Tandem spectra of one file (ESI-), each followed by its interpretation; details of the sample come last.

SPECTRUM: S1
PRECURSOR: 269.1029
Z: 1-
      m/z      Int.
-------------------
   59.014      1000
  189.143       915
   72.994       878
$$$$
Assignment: Composition C13H17O6-; not identified further. Elutes at 7.1 min. Energy setting: 30.
Annotated peaks: 72.994 = C2HO3- | 59.014 = C2H3O2-

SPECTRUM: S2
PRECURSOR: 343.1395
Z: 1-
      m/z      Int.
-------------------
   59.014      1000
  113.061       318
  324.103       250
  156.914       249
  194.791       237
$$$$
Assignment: Composition C16H23O8-; not identified further. Elutes at 7.1 min. Energy setting: 30.
Annotated peaks: 113.061 = C6H9O2- | 59.014 = C2H3O2-

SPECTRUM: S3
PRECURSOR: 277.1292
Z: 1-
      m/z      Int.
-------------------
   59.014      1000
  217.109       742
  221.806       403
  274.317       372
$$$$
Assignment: Composition C12H21O7-; not identified further. Elutes at 7.1 min. Energy setting: 30.
Annotated peaks: 217.109 = C10H17O5- loss of C2H4O2 | 59.014 = C2H3O2-

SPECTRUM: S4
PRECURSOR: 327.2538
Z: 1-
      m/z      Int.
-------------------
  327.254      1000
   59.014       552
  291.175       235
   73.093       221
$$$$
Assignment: Composition C19H35O4-; not identified further. Elutes at 7.1 min. Energy setting: 30.
Annotated peaks: 327.254 = C19H35O4- (precursor) | 59.014 = C2H3O2-

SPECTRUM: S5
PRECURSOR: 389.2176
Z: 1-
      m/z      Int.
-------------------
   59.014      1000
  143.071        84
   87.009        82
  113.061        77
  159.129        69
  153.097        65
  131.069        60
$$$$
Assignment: Composition C19H33O8-; not identified further. Elutes at 7.1 min. Energy setting: 30.
Annotated peaks: 143.071 = C7H11O3- | 113.061 = C6H9O2- | 87.009 = C3H3O3- | 59.014 = C2H3O2-

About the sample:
Organism: Caenorhabditis elegans
Instrument: Thermo Orbitrap ID-X Tribrid
Study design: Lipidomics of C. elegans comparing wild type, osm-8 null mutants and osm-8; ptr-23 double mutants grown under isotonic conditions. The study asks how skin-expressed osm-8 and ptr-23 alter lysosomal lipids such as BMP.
Material: whole worms (day 1 adults)
Time: day 1 adult
Genotype: osm-8(dr170) mutant
Method: negative mode lipidomics, C18
Medium: NGM plates with OP50, 51 mM NaCl
Title: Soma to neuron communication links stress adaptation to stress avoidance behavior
